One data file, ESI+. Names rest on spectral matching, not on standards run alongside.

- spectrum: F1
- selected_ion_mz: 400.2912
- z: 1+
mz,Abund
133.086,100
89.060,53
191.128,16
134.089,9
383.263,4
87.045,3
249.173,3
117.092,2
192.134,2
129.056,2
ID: Likely formula C18H38O8 ([M+NH4]+, ion C18H42NO8+). Likely class: Organooxygen compounds. Elutes at 166 s.
Possible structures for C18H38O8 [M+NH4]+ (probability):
CC(O)COC(C)COC(C)COC(C)COCCOCCOCCO (in silico) 7%
CC(CO)OCC(C)OCC(C)OCC(C)OCCOCCOCCO (in silico) 6%
none of these 87%
Peaks:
383.263 C18H39O8+ (loss of NH3)
191.128 C9H19O4+
133.086 C6H13O3+
89.060 C4H9O2+

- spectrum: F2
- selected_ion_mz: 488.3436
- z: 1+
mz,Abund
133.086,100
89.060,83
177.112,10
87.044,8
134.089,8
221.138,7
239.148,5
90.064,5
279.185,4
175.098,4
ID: Likely formula C22H46O10 ([M+NH4]+, ion C22H50NO10+). Elutes at 176 s.
Possible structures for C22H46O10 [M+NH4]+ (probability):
CCCCC(O)COCCOCCOCCOCCOCCOCCOCCOCCO 17%
CC(C)CC(O)COCCOCCOCCOCCOCCOCCOCCOCCO 4%
CCC(C)C(O)COCCOCCOCCOCCOCCOCCOCCOCCO 4%
CCCCOCCOCCOCCOCCOCCOCCOCCOCCOCCO 4%
none of these 71%
Peaks:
239.148 C10H23O6+
221.138 C10H21O5+
177.112 C8H17O4+
133.086 C6H13O3+
89.060 C4H9O2+
87.044 C4H7O2+

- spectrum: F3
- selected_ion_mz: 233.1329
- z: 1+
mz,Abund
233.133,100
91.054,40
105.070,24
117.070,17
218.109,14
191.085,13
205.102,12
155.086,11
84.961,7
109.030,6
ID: Ion formula C18H17+; adduct and structure open. Elutes at 227 s.
Possible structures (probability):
C=CC=C1c2ccccc2CCc2ccccc21 as [M+H]+ 11%
OCCC=C1c2ccccc2CCc2ccccc21 as [M+H-H2O]+ 3%
none of these 86%
Peaks:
233.133 C18H17+ precursor
205.102 C16H13+ (loss of C2H4)
191.085 C15H11+ (loss of C3H6)
155.086 C12H11+ (loss of C6H6)
117.070 C9H9+
105.070 C8H9+
91.054 C7H7+

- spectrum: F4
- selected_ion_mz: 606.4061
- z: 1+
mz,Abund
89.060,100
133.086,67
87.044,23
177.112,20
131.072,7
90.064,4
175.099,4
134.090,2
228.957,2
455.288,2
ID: Likely formula C27H56O13 ([M+NH4]+, ion C27H60NO13+). Likely class: Organooxygen compounds. Elutes at 174 s.
Peaks:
177.112 C8H17O4+
133.086 C6H13O3+
131.072 C6H11O3+
89.060 C4H9O2+
87.044 C4H7O2+

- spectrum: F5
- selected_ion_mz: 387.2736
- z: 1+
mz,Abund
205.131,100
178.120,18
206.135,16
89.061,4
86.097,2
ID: Ion formula C20H36N4NaO2+; adduct and structure open. Elutes at 173 s.
Peaks:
205.131 C10H18N2NaO+
178.120 C9H17NNaO+

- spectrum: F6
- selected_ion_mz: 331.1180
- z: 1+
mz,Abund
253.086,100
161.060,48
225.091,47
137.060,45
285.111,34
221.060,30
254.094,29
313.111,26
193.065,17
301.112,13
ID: Likely formula C18H18O6 ([M+H]+, ion C18H19O6+). Elutes at 189 s.
Possible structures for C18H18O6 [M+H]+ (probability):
Ficusal, COc1cc(C2Oc3c(OC)cc(C=O)cc3C2CO)ccc1O 34%
COc1cc(O)cc(C2Oc3c(OC)cc(C=O)cc3C2CO)c1 5%
3,4-bis(4-hydroxy-3-methoxyphenyl)oxolan-2-one, COc1cc(C2COC(=O)C2c2ccc(O)c(OC)c2)ccc1O 5%
none of these 56%
Peaks:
285.111 C17H17O4+ (loss of CH2O2)
253.086 C16H13O3+ (loss of C2H6O3)
225.091 C15H13O2+
221.060 C15H9O2+
193.065 C14H9O+
161.060 C10H9O2+
137.060 C8H9O2+

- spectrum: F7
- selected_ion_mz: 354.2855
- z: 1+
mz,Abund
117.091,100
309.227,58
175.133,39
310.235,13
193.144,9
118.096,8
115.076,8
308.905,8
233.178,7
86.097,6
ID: Likely formula C17H36O6 ([M+NH4]+, ion C17H40NO6+). Likely class: Organooxygen compounds. Elutes at 169 s.
Possible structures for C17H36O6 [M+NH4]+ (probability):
CCOCC(C)OCC(C)OCC(C)OCC(C)OCC(C)O 43%
CCOC(C)COC(C)COC(C)COC(C)COC(C)CO 11%
CCOCCCOCCCOCCCOCCCOCCCO (in silico) 3%
none of these 43%
Peaks:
309.227 C15H33O6+ (loss of C2H7N)
193.144 C9H21O4+
175.133 C9H19O3+
117.091 C6H13O2+
115.076 C6H11O2+

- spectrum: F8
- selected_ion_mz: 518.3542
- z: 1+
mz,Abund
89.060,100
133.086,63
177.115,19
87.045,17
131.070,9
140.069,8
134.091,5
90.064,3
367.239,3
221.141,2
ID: Likely formula C23H48O11 ([M+NH4]+, ion C23H52NO11+). Likely class: Organooxygen compounds. Elutes at 167 s.
Peaks:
133.086 C6H13O3+
131.070 C6H11O3+
89.060 C4H9O2+
87.045 C4H7O2+

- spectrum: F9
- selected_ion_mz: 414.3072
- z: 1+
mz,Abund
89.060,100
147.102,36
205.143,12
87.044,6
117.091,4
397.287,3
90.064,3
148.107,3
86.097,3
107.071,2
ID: Likely formula C19H40O8 ([M+NH4]+, ion C19H44NO8+). Likely class: Organooxygen compounds. Elutes at 181 s.
Peaks:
205.143 C10H21O4+
147.102 C7H15O3+
117.091 C6H13O2+
89.060 C4H9O2+
87.044 C4H7O2+

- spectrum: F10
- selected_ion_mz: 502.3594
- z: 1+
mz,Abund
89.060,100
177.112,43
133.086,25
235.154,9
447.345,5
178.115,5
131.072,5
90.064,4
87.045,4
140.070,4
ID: Likely formula C23H48O10 ([M+NH4]+, ion C23H52NO10+). Likely class: Organooxygen compounds. Elutes at 190 s.
Possible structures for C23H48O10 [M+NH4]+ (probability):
CC(CO)OCC(C)OCC(C)OCC(C)OCC(C)OCCOCCOCCOCCO (in silico) 9%
CC(O)COC(C)COC(C)COC(C)COC(C)COCCOCCOCCOCCO (in silico) 8%
none of these 83%
Peaks:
235.154 C11H23O5+
177.112 C8H17O4+
133.086 C6H13O3+
89.060 C4H9O2+
87.045 C4H7O2+

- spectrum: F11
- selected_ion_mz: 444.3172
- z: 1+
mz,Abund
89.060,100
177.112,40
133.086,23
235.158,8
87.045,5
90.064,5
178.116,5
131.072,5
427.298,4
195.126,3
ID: Likely formula C20H42O9 ([M+NH4]+, ion C20H46NO9+). Likely class: Organooxygen compounds. Elutes at 172 s.
Possible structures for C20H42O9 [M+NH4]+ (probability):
CC(O)COC(C)COC(C)COC(C)COCCOCCOCCOCCO (in silico) 12%
CC(CO)OCC(C)OCC(C)OCC(C)OCCOCCOCCOCCO (in silico) 9%
none of these 79%
Peaks:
177.112 C8H17O4+
133.086 C6H13O3+
89.060 C4H9O2+
87.045 C4H7O2+

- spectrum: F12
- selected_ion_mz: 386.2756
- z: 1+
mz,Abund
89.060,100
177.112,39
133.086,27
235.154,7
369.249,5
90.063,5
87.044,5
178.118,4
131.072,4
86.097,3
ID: Likely formula C17H36O8 ([M+NH4]+, ion C17H40NO8+). Likely class: Organooxygen compounds. Elutes at 152 s.
Possible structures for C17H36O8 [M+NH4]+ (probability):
CC(O)COC(C)COC(C)COCCOCCOCCOCCO (in silico) 7%
CC(CO)OCC(C)OCC(C)OCCOCCOCCOCCO (in silico) 6%
none of these 87%
Peaks:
369.249 C17H37O8+ (loss of NH3)
177.112 C8H17O4+
133.086 C6H13O3+
89.060 C4H9O2+
87.044 C4H7O2+

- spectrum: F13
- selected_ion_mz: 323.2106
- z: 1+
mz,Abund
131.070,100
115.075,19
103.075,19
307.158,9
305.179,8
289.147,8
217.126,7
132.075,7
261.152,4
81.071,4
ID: Unknown. Elutes at 175 s.

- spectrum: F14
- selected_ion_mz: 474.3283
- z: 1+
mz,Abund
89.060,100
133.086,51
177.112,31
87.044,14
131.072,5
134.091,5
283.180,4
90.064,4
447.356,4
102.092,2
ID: Likely formula C21H44O10 ([M+NH4]+, ion C21H48NO10+). Likely class: Organooxygen compounds. Elutes at 161 s.
Possible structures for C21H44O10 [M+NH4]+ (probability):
CCCOCCOCCOCCOCCOCCOCCOCCOCCOCCO 10%
CC(O)COC(C)COC(C)COCCOCCOCCOCCOCCOCCO (in silico) 8%
CC(CO)OCC(C)OCC(C)OCCOCCOCCOCCOCCOCCO (in silico) 7%
CC(C)OCCOCCOCCOCCOCCOCCOCCOCCOCCO 3%
none of these 72%
Peaks:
177.112 C8H17O4+
133.086 C6H13O3+
89.060 C4H9O2+
87.044 C4H7O2+

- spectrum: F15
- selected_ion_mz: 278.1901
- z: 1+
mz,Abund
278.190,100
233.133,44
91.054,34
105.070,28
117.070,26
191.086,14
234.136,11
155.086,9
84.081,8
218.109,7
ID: Ion formula C20H24N+; adduct and structure open. Likely class: Dibenzocycloheptenes. Elutes at 232 s.
Peaks:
278.190 C20H24N+ precursor
233.133 C18H17+ (loss of C2H7N)
191.086 C15H11+ (loss of C5H13N)
155.086 C12H11+
117.070 C9H9+
105.070 C8H9+
91.054 C7H7+
84.081 C5H10N+

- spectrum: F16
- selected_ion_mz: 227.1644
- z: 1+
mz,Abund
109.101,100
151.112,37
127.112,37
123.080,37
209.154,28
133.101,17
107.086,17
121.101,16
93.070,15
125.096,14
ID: Ion formula C13H23O3+; adduct and structure open. Elutes at 150 s.
Peaks:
209.154 C13H21O2+ (loss of H2O)
151.112 C10H15O+ (loss of C3H8O2)
133.101 C10H13+ (loss of C3H10O3)
127.112 C8H15O+
125.096 C8H13O+
123.080 C8H11O+
121.101 C9H13+
109.101 C8H13+
107.086 C8H11+
93.070 C7H9+

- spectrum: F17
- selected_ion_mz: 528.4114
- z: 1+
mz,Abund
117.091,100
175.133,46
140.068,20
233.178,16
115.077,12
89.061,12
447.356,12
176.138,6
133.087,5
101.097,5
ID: Likely formula C26H54O9 ([M+NH4]+, ion C26H58NO9+). Likely class: Organooxygen compounds. Elutes at 230 s.
Possible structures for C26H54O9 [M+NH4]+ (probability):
CCOC(C)COC(C)COC(C)COC(C)COC(C)COC(C)COC(C)COC(C)CO 24%
CCOCC(C)OCC(C)OCC(C)OCC(C)OCC(C)OCC(C)OCC(C)OCC(C)O 17%
none of these 59%
Peaks:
175.133 C9H19O3+
133.087 C6H13O3+
117.091 C6H13O2+
101.097 C6H13O+
89.061 C4H9O2+

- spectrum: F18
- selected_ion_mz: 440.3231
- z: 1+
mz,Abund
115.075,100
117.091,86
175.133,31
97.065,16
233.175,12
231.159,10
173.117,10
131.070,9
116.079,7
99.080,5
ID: Likely formula C21H42O8 ([M+NH4]+, ion C21H46NO8+). Likely class: Organooxygen compounds. Elutes at 218 s.
Possible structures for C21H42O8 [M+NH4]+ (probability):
CC(O)COC(C)COC(C)COC(C)COC(C)COC(C)COCC1CO1 (in silico) 13%
none of these 87%
Peaks:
233.175 C12H25O4+
231.159 C12H23O4+
175.133 C9H19O3+
173.117 C9H17O3+
131.070 C6H11O3+
117.091 C6H13O2+
115.075 C6H11O2+
99.080 C6H11O+
97.065 C6H9O+

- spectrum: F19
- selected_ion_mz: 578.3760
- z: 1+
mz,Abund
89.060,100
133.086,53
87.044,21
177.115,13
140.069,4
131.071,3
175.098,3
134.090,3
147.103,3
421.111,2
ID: Likely formula C25H52O13 ([M+NH4]+, ion C25H56NO13+). Likely class: Organooxygen compounds. Elutes at 152 s.
Possible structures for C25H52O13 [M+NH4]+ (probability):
COCCOCCOCCOCCOCCOCCOCCOCCOCCOCCOCCOCCO 30%
CC(O)COCCOCCOCCOCCOCCOCCOCCOCCOCCOCCOCCO 13%
OCCCOCCOCCOCCOCCOCCOCCOCCOCCOCCOCCOCCO (in silico) 4%
none of these 53%
Peaks:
133.086 C6H13O3+
89.060 C4H9O2+
87.044 C4H7O2+

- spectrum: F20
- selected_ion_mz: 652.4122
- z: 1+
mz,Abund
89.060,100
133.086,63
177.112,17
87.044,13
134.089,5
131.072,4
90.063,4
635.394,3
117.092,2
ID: Level 3: C28H58O15 | [M+NH4]+ | HO-PEG14-OH or isomer | OCCOCCOCCOCCOCCOCCOCCOCCOCCOCCOCCOCCOCCOCCO. Elutes at 151 s.
Peaks:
177.112 C8H17O4+
133.086 C6H13O3+
117.092 C6H13O2+
89.060 C4H9O2+
87.044 C4H7O2+

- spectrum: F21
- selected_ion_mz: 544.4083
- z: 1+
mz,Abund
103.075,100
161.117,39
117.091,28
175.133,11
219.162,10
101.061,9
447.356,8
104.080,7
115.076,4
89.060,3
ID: Likely formula C26H54O10 ([M+NH4]+, ion C26H58NO10+). Elutes at 231 s.
Possible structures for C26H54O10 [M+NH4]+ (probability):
CC(O)COC(C)COC(C)COC(C)COC(C)COC(C)COC(C)COC(C)COCCO (in silico) 13%
CC(CO)OCC(C)OCC(C)OCC(C)OCC(C)OCC(C)OCC(C)OCC(C)OCCO (in silico) 8%
none of these 79%
Peaks:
175.133 C9H19O3+
161.117 C8H17O3+
117.091 C6H13O2+
103.075 C5H11O2+
101.061 C5H9O2+

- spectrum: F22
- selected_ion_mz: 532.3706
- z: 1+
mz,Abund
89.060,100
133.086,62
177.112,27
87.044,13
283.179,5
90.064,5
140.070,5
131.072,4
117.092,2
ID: Likely formula C24H50O11 ([M+NH4]+, ion C24H54NO11+). Likely class: Organooxygen compounds. Elutes at 180 s.
Possible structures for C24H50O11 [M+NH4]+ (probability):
CC(CO)OCC(C)OCC(C)OCC(C)OCCOCCOCCOCCOCCOCCO (in silico) 8%
CCCCOCCOCCOCCOCCOCCOCCOCCOCCOCCOCCO 8%
CCC(C)OCCOCCOCCOCCOCCOCCOCCOCCOCCOCCO 4%
none of these 80%
Peaks:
177.112 C8H17O4+
133.086 C6H13O3+
89.060 C4H9O2+
87.044 C4H7O2+

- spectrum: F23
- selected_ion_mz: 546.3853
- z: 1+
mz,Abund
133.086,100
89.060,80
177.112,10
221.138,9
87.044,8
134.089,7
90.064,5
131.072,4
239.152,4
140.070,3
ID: Likely formula C25H52O11 ([M+NH4]+, ion C25H56NO11+). Likely class: Organooxygen compounds. Elutes at 193 s.
Possible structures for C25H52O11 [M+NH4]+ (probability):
CC(CO)OCC(C)OCC(C)OCC(C)OCC(C)OCCOCCOCCOCCOCCO (in silico) 11%
CC(O)COC(C)COC(C)COC(C)COC(C)COCCOCCOCCOCCOCCO (in silico) 5%
none of these 84%
Peaks:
221.138 C10H21O5+
177.112 C8H17O4+
133.086 C6H13O3+
89.060 C4H9O2+
87.044 C4H7O2+

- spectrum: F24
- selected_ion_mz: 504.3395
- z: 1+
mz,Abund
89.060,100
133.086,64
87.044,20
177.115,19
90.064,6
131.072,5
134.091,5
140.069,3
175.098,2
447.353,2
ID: Likely formula C22H46O11 ([M+NH4]+, ion C22H50NO11+). Likely class: Organooxygen compounds. Elutes at 153 s.
Possible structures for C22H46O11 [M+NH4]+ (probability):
CCOCCOCCOCCOCCOCCOCCOCCOCCOCCOCCO 50%
CCC(O)COCCOCCOCCOCCOCCOCCOCCOCCOCCO 4%
none of these 46%
Peaks:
133.086 C6H13O3+
89.060 C4H9O2+
87.044 C4H7O2+

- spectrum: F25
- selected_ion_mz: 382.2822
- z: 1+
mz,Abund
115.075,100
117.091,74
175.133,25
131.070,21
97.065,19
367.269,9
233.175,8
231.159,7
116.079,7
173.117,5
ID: Likely formula C18H36O7 ([M+NH4]+, ion C18H40NO7+). Likely class: Organooxygen compounds. Elutes at 195 s.
Possible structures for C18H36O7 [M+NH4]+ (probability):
CC(O)COC(C)COC(C)COC(C)COC(C)COCC1CO1 (in silico) 7%
CC(O)COC(C)COCC(C)OCC(C)OCC1COC(C)(C)O1 4%
CC(=O)COCC(C)OCC(C)OCC(C)OCC(C)OCC(C)O (in silico) 3%
none of these 86%
Peaks:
233.175 C12H25O4+
175.133 C9H19O3+
173.117 C9H17O3+
131.070 C6H11O3+
117.091 C6H13O2+
115.075 C6H11O2+
97.065 C6H9O+

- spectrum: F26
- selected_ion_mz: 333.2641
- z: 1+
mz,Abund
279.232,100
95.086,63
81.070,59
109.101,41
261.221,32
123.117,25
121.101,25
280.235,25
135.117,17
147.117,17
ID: Likely formula C18H36O5 ([M+H]+, ion C18H37O5+). Likely class: Fatty Acyls. Elutes at 224 s.
Peaks:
279.232 C18H31O2+ (loss of 3 H2O)
261.221 C18H29O+ (loss of H8O4)
147.117 C11H15+
135.117 C10H15+
123.117 C9H15+
121.101 C9H13+
109.101 C8H13+
95.086 C7H11+
81.070 C6H9+

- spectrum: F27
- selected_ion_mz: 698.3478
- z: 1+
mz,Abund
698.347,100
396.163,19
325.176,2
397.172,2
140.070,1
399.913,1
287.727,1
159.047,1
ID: Not annotated. Elutes at 196 s.

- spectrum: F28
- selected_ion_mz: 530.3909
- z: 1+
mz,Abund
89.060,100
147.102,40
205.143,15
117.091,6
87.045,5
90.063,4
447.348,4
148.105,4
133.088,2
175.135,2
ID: Likely formula C25H52O10 ([M+NH4]+, ion C25H56NO10+). Elutes at 218 s.
Possible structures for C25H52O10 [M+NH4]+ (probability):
CC(CO)OCC(C)OCC(C)OCC(C)OCC(C)OCC(C)OCC(C)OCCOCCO (in silico) 8%
COCC(O)COC(C)COC(C)COC(C)COC(C)COC(C)COC(C)COC(C)CO 3%
none of these 89%
Peaks:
205.143 C10H21O4+
147.102 C7H15O3+
117.091 C6H13O2+
89.060 C4H9O2+
87.045 C4H7O2+

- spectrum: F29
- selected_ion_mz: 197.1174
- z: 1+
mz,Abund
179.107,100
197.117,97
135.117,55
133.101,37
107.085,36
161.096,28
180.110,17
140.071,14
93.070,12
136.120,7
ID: C11H16O3, seen as [M+H]+. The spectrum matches Loliolide, CC1(C)CC(O)CC2(C)OC(=O)C=C12 (MSI level 2). Class: Organoheterocyclic compounds / Benzofurans. Elutes at 150 s.
Peaks:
197.117 C11H17O3+ precursor
179.107 C11H15O2+ (loss of H2O)
161.096 C11H13O+ (loss of 2 H2O)
135.117 C10H15+ (loss of CH2O3)
133.101 C10H13+ (loss of CH2O2 + H2O)
107.085 C8H11+ (loss of C3H6O3)
93.070 C7H9+

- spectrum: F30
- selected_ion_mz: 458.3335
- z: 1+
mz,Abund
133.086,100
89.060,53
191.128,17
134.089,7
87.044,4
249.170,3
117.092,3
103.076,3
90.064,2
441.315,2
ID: Likely formula C21H44O9 ([M+NH4]+, ion C21H48NO9+). Likely class: Organooxygen compounds. Elutes at 186 s.
Possible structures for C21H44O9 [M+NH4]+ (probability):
CC(CO)OCC(C)OCC(C)OCC(C)OCC(C)OCCOCCOCCO (in silico) 9%
CC(O)COC(C)COC(C)COC(C)COC(C)COCCOCCOCCO (in silico) 4%
none of these 87%
Peaks:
191.128 C9H19O4+
133.086 C6H13O3+
89.060 C4H9O2+
87.044 C4H7O2+

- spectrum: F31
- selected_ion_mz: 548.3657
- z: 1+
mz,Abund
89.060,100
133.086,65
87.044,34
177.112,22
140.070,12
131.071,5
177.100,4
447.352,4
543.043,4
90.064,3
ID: Likely formula C24H50O12 ([M+NH4]+, ion C24H54NO12+). Likely class: Organooxygen compounds. Elutes at 159 s.
Possible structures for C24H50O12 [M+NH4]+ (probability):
CCOCCOCCOCCOCCOCCOCCOCCOCCOCCOCCOCCO (in silico) 13%
none of these 87%
Peaks:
177.112 C8H17O4+
133.086 C6H13O3+
131.071 C6H11O3+
89.060 C4H9O2+
87.044 C4H7O2+

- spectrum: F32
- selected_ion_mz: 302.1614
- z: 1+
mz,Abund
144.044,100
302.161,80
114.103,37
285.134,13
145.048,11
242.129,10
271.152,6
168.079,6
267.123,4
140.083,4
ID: Likely formula C15H19N5O2 ([M+H]+, ion C15H20N5O2+). Likely class: Indoles and derivatives. Elutes at 151 s.
Possible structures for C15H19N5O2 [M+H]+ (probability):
N=C(N)NCCCCNC(=O)C(=O)c1c[nH]c2ccccc12 (in silico) 19%
none of these 81%
Peaks:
302.161 C15H20N5O2+ precursor
285.134 C15H17N4O2+ (loss of NH3)
267.123 C15H15N4O+ (loss of H2O + NH3)
242.129 C14H16N3O+ (loss of CH4N2O)
144.044 C9H6NO+
114.103 C5H12N3+

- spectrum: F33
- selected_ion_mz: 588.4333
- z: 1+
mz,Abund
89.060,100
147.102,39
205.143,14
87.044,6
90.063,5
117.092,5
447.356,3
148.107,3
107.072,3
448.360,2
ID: Likely formula C28H58O11 ([M+NH4]+, ion C28H62NO11+). Likely class: Organooxygen compounds. Elutes at 235 s.
Possible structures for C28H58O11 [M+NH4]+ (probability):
CC(CO)OCC(C)OCC(C)OCC(C)OCC(C)OCC(C)OCC(C)OCC(C)OCCOCCO (in silico) 19%
CC(O)COC(C)COC(C)COC(C)COC(C)COC(C)COC(C)COC(C)COCCOCCO (in silico) 3%
none of these 78%
Peaks:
205.143 C10H21O4+
147.102 C7H15O3+
89.060 C4H9O2+
87.044 C4H7O2+

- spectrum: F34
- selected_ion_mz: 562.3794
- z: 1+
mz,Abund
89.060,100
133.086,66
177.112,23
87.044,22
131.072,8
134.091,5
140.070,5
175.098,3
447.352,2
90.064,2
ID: Likely formula C25H52O12 ([M+NH4]+, ion C25H56NO12+). Likely class: Organooxygen compounds. Elutes at 170 s.
Possible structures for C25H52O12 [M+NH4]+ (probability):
CC(C)OCCOCCOCCOCCOCCOCCOCCOCCOCCOCCOCCO 6%
CCOCCOCCOCCOCCOCCOCCOCCOCCOCCOCCOCCOC 5%
CC(COCCOCCOCCOCCOCCO)OCC(C)OCC(C)OCCOCCOCCO (in silico) 4%
none of these 85%
Peaks:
177.112 C8H17O4+
133.086 C6H13O3+
89.060 C4H9O2+
87.044 C4H7O2+

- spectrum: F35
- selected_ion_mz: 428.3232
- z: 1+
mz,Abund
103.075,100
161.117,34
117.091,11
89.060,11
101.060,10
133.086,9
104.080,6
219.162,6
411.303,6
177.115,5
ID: Likely formula C20H42O8 ([M+NH4]+, ion C20H46NO8+). Likely class: Glycerolipids. Elutes at 197 s.
Peaks:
161.117 C8H17O3+
133.086 C6H13O3+
117.091 C6H13O2+
103.075 C5H11O2+
101.060 C5H9O2+
89.060 C4H9O2+

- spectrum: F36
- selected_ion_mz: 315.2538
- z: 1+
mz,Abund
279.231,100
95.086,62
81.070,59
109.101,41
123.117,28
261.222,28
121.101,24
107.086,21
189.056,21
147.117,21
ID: Likely formula C18H34O4 ([M+H]+, ion C18H35O4+). Elutes at 223 s.
Possible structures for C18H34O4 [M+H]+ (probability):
18-hydroxy-(9,10)-epoxy-octadecanoate, O=C(O)CCCCCCCC1OC1CCCCCCCCO 10%
none of these 90%
Peaks:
279.231 C18H31O2+ (loss of 2 H2O)
261.222 C18H29O+ (loss of 3 H2O)
147.117 C11H15+
123.117 C9H15+
121.101 C9H13+
109.101 C8H13+
107.086 C8H11+
95.086 C7H11+
81.070 C6H9+

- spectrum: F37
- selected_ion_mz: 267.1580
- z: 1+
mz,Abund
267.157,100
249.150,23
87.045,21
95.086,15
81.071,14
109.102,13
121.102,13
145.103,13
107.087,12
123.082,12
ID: Ion formula C15H23O4+; adduct and structure open. Elutes at 198 s.
Peaks:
267.157 C15H23O4+ precursor
249.150 C15H21O3+ (loss of H2O)
121.102 C9H13+
109.102 C8H13+
107.087 C8H11+
95.086 C7H11+
87.045 C4H7O2+
81.071 C6H9+

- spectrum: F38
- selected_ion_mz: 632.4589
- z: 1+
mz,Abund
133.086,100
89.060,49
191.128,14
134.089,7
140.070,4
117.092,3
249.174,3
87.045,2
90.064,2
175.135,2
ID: Likely formula C30H62O12 ([M+NH4]+, ion C30H66NO12+). Likely class: Organooxygen compounds. Elutes at 238 s.
Possible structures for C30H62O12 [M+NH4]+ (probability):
CC(CO)OCC(C)OCC(C)OCC(C)OCC(C)OCC(C)OCC(C)OCC(C)OCCOCCOCCO (in silico) 10%
none of these 90%
Peaks:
191.128 C9H19O4+
133.086 C6H13O3+
89.060 C4H9O2+

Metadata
Species: Zea mays with Bacillus subtilis
Instrument: Q-Exactive
Preparation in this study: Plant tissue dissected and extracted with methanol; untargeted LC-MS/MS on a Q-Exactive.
This injection: material: corn plant tissue; treatment: Bacillus subtilis inoculation; extract: methanol
Project: Corn-Bacillus Interaction V
